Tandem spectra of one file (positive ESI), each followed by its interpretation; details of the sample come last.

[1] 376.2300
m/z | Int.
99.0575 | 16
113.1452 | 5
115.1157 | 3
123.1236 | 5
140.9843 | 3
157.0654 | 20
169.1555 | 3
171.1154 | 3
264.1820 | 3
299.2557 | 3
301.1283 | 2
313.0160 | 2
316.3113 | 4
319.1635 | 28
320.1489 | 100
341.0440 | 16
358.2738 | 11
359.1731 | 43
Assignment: Unknown. tR 327 s.

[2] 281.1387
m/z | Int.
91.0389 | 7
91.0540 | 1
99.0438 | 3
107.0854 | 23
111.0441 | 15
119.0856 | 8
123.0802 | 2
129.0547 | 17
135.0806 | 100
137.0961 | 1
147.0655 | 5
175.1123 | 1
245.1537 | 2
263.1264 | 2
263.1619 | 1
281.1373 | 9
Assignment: Composition C15H21O5+; not identified further. (p = 0.99). tR 249 s.
Annotated peaks: 91.0389 C3H7O3+; 107.0854 C8H11+; 111.0441 C6H7O2+; 119.0856 C9H11+; 129.0547 C6H9O3+; 135.0806 C9H11O+; 147.0655 C6H11O4+; 281.1373 C15H21O5+ (precursor)
Possible structures for C15H22O6 [M+H-H2O]+ (probability): 10% Cc1ccc(C2OC(CO)C(O)C(C(O)CO)O2)cc1C; 5% Cc1ccc(C2OCC(O)C(C(O)C(O)CO)O2)cc1C; 85% something else

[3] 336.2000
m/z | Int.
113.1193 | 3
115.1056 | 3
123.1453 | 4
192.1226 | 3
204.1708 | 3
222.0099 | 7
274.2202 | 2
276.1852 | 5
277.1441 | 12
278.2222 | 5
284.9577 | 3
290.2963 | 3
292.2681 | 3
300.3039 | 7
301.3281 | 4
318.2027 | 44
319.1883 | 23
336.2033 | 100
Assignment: Unknown. tR 184 s.

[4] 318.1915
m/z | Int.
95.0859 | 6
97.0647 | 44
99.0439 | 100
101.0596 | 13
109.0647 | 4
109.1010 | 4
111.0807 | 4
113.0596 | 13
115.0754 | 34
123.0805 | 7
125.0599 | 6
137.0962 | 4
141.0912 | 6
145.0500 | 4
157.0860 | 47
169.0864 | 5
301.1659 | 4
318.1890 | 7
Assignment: Composition C15H28NO6+; not identified further. (p = 0.99). tR 182 s.
Annotated peaks: 95.0859 C7H11+; 97.0647 C6H9O+; 99.0439 C5H7O2+; 101.0596 C5H9O2+; 109.1010 C8H13+; 113.0596 C6H9O2+; 115.0754 C6H11O2+; 123.0805 C8H11O+; 125.0599 C7H9O2+; 137.0962 C9H13O+; 141.0912 C8H13O2+; 145.0500 C6H9O4+; 157.0860 C8H13O3+; 169.0864 C9H13O3+; 301.1659 C15H25O6+ loss of NH3; 318.1890 C15H28NO6+ (precursor)

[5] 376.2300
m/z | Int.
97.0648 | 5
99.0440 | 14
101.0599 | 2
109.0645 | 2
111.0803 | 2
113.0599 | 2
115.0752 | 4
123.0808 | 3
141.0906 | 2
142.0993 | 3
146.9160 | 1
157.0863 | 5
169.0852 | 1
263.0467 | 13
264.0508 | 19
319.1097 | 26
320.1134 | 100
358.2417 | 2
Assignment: No confident match or formula. tR 327 s.

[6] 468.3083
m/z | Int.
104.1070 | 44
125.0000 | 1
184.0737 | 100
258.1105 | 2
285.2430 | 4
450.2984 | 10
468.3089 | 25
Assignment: Lipid: LPC 14:0 (C22H46NO7P, [M+H]+). tR 387 s.
Annotated peaks: 104.1070 C5H14NO+; 184.0737 C5H15NO4P+; 285.2430 C17H33O3+; 450.2984 C22H45NO6P+ loss of H2O; 468.3089 C22H47NO7P+ (precursor)

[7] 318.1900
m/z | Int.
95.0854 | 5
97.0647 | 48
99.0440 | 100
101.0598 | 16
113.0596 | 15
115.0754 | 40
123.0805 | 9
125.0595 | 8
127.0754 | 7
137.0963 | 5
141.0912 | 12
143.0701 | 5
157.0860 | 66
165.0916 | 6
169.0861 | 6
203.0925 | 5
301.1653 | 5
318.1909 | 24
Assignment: C15H28NO6+; most likely C15H24O6 as [M+NH4]+. No structure assigned. (p = 0.93). tR 290 s.
Annotated peaks: 95.0854 C7H11+; 97.0647 C6H9O+; 99.0440 C5H7O2+; 101.0598 C5H9O2+; 113.0596 C6H9O2+; 115.0754 C6H11O2+; 123.0805 C8H11O+; 125.0595 C7H9O2+; 127.0754 C7H11O2+; 137.0963 C9H13O+; 141.0912 C8H13O2+; 143.0701 C7H11O3+; 157.0860 C8H13O3+; 165.0916 C10H13O2+; 169.0861 C9H13O3+; 203.0925 C9H15O5+; 301.1653 C15H25O6+ loss of NH3; 318.1909 C15H28NO6+ (precursor)

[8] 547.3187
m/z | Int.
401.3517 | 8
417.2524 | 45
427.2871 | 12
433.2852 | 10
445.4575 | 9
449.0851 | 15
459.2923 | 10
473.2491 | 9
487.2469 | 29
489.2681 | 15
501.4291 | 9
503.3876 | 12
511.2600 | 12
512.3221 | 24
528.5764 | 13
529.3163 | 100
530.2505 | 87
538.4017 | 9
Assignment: No annotation. tR 193 s.

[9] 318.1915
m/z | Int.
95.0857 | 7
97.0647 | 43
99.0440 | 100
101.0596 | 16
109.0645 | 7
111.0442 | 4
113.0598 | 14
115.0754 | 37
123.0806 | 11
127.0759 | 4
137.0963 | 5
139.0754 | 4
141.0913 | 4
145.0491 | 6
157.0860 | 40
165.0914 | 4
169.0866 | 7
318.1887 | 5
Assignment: C15H28NO6+; most likely C15H24O6 as [M+NH4]+. No structure assigned. (p = 0.93). tR 281 s.
Annotated peaks: 95.0857 C7H11+; 97.0647 C6H9O+; 99.0440 C5H7O2+; 101.0596 C5H9O2+; 109.0645 C7H9O+; 111.0442 C6H7O2+; 113.0598 C6H9O2+; 115.0754 C6H11O2+; 123.0806 C8H11O+; 127.0759 C7H11O2+; 137.0963 C9H13O+; 141.0913 C8H13O2+; 145.0491 C6H9O4+; 157.0860 C8H13O3+; 169.0866 C9H13O3+; 318.1887 C15H28NO6+ (precursor)

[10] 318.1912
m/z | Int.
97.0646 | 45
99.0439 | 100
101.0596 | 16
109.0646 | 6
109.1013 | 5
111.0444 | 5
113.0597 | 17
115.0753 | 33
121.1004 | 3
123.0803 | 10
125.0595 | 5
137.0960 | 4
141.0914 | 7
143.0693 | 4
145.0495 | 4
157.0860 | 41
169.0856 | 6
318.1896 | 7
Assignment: C15H28NO6+; most likely C15H24O6 as [M+NH4]+. No structure assigned. (p = 0.93). tR 261 s.
Annotated peaks: 97.0646 C6H9O+; 99.0439 C5H7O2+; 101.0596 C5H9O2+; 109.0646 C7H9O+; 109.1013 C8H13+; 111.0444 C6H7O2+; 113.0597 C6H9O2+; 115.0753 C6H11O2+; 123.0803 C8H11O+; 125.0595 C7H9O2+; 137.0960 C9H13O+; 141.0914 C8H13O2+; 145.0495 C6H9O4+; 157.0860 C8H13O3+; 169.0856 C9H13O3+; 318.1896 C15H28NO6+ (precursor)

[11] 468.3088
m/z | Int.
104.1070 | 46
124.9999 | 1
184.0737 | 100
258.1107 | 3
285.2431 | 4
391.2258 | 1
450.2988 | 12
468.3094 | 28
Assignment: Level 3: LPC 14:0 | C22H46NO7P | [M+H]+. Branching and the place of the chain on the backbone are not determined. tR 374 s.
Annotated peaks: 104.1070 C5H14NO+; 184.0737 C5H15NO4P+; 450.2988 C22H45NO6P+ loss of H2O; 468.3094 C22H47NO7P+ (precursor)

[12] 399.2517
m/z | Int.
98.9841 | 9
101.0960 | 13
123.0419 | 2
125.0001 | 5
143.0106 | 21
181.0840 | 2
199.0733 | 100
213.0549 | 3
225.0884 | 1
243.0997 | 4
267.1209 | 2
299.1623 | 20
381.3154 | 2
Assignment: Level 3: C18H39O7P | [M+H]+ | Tri(butoxyethyl)phosphate or isomer | CCCCOCCOP(=O)(OCCOCCCC)OCCOCCCC. Belongs to Organic phosphoric acids and derivatives. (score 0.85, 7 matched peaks). tR 361 s.
Annotated peaks: 98.9841 H4O4P+; 101.0960 C6H13O+; 125.0001 C2H6O4P+; 143.0106 C2H8O5P+; 199.0733 C6H16O5P+; 225.0884 C8H18O5P+; 243.0997 C8H20O6P+; 299.1623 C12H28O6P+

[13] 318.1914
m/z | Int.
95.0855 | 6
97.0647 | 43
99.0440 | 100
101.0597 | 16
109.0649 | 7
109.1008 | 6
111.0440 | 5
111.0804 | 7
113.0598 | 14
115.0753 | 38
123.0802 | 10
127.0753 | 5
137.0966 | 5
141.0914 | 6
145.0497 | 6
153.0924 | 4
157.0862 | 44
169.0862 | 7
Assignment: Composition C15H28NO6+; not identified further. (p = 0.98). tR 341 s.
Annotated peaks: 95.0855 C7H11+; 97.0647 C6H9O+; 99.0440 C5H7O2+; 101.0597 C5H9O2+; 109.0649 C7H9O+; 109.1008 C8H13+; 111.0440 C6H7O2+; 111.0804 C7H11O+; 113.0598 C6H9O2+; 115.0753 C6H11O2+; 123.0802 C8H11O+; 127.0753 C7H11O2+; 137.0966 C9H13O+; 141.0914 C8H13O2+; 145.0497 C6H9O4+; 157.0862 C8H13O3+; 169.0862 C9H13O3+

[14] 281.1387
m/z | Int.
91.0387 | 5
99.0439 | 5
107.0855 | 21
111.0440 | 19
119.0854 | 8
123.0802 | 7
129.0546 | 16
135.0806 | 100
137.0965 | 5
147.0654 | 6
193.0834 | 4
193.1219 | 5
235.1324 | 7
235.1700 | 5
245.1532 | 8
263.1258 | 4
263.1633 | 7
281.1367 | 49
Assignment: Composition C15H21O5+; not identified further. (p = 0.97). tR 259 s.
Annotated peaks: 91.0387 C3H7O3+; 99.0439 C5H7O2+; 107.0855 C8H11+; 111.0440 C6H7O2+; 119.0854 C9H11+; 123.0802 C8H11O+; 129.0546 C6H9O3+; 135.0806 C9H11O+; 137.0965 C9H13O+; 147.0654 C6H11O4+; 193.1219 C12H17O2+ loss of C3H4O3; 235.1324 C14H19O3+ loss of CH2O2; 281.1367 C15H21O5+ (precursor)

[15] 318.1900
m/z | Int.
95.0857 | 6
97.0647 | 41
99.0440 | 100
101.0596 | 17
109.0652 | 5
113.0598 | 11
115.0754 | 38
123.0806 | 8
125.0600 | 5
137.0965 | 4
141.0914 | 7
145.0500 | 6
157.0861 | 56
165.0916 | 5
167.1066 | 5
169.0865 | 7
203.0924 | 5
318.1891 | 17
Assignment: C15H28NO6+; most likely C15H24O6 as [M+NH4]+. No structure assigned. (p = 0.93). tR 375 s.
Annotated peaks: 95.0857 C7H11+; 97.0647 C6H9O+; 99.0440 C5H7O2+; 101.0596 C5H9O2+; 109.0652 C7H9O+; 113.0598 C6H9O2+; 115.0754 C6H11O2+; 123.0806 C8H11O+; 125.0600 C7H9O2+; 137.0965 C9H13O+; 141.0914 C8H13O2+; 145.0500 C6H9O4+; 157.0861 C8H13O3+; 165.0916 C10H13O2+; 167.1066 C10H15O2+; 169.0865 C9H13O3+; 203.0924 C9H15O5+; 318.1891 C15H28NO6+ (precursor)

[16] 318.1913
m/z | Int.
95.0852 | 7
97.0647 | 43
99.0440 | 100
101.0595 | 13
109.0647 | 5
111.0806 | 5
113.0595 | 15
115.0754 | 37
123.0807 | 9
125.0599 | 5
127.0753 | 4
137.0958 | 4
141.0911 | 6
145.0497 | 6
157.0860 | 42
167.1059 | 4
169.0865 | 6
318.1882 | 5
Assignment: Composition C15H28NO6+; not identified further. (p = 0.98). tR 228 s.
Annotated peaks: 95.0852 C7H11+; 97.0647 C6H9O+; 99.0440 C5H7O2+; 101.0595 C5H9O2+; 109.0647 C7H9O+; 111.0806 C7H11O+; 113.0595 C6H9O2+; 115.0754 C6H11O2+; 123.0807 C8H11O+; 125.0599 C7H9O2+; 127.0753 C7H11O2+; 137.0958 C9H13O+; 141.0911 C8H13O2+; 145.0497 C6H9O4+; 157.0860 C8H13O3+; 167.1059 C10H15O2+; 169.0865 C9H13O3+; 318.1882 C15H28NO6+ (precursor)

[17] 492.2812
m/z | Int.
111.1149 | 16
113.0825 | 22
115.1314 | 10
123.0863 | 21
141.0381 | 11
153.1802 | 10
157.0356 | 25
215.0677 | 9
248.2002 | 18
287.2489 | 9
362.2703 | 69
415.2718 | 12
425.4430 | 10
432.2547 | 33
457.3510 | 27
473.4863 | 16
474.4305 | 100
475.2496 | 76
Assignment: Unknown. tR 315 s.

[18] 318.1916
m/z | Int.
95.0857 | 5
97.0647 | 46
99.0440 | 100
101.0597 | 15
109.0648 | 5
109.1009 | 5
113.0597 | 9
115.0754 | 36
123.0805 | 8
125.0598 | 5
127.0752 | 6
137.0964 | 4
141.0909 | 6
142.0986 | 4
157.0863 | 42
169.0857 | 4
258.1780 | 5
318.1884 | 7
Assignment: C15H28NO6+; most likely C15H24O6 as [M+NH4]+. No structure assigned. (p = 0.93). tR 194 s.
Annotated peaks: 95.0857 C7H11+; 97.0647 C6H9O+; 99.0440 C5H7O2+; 101.0597 C5H9O2+; 109.0648 C7H9O+; 109.1009 C8H13+; 113.0597 C6H9O2+; 115.0754 C6H11O2+; 123.0805 C8H11O+; 125.0598 C7H9O2+; 127.0752 C7H11O2+; 137.0964 C9H13O+; 141.0909 C8H13O2+; 157.0863 C8H13O3+; 169.0857 C9H13O3+; 318.1884 C15H28NO6+ (precursor)

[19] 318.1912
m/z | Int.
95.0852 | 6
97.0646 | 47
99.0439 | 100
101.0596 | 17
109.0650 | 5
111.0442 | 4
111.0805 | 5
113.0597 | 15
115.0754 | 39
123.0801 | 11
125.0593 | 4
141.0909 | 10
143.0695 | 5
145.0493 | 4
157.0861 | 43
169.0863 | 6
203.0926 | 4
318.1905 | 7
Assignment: Composition C15H28NO6+; not identified further. (p = 0.99). tR 312 s.
Annotated peaks: 95.0852 C7H11+; 97.0646 C6H9O+; 99.0439 C5H7O2+; 101.0596 C5H9O2+; 109.0650 C7H9O+; 111.0442 C6H7O2+; 111.0805 C7H11O+; 113.0597 C6H9O2+; 115.0754 C6H11O2+; 123.0801 C8H11O+; 125.0593 C7H9O2+; 141.0909 C8H13O2+; 143.0695 C7H11O3+; 145.0493 C6H9O4+; 157.0861 C8H13O3+; 169.0863 C9H13O3+; 318.1905 C15H28NO6+ (precursor)

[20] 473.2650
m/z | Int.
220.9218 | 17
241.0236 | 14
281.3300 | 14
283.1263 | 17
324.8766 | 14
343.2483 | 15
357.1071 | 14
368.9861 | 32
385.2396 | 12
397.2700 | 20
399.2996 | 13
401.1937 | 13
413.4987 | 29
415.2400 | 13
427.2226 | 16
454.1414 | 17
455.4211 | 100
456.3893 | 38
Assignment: Not annotated. tR 215 s.

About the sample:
Organism or sample type: Homo sapiens
Mass spectrometer: LTQ Velos ETD
Run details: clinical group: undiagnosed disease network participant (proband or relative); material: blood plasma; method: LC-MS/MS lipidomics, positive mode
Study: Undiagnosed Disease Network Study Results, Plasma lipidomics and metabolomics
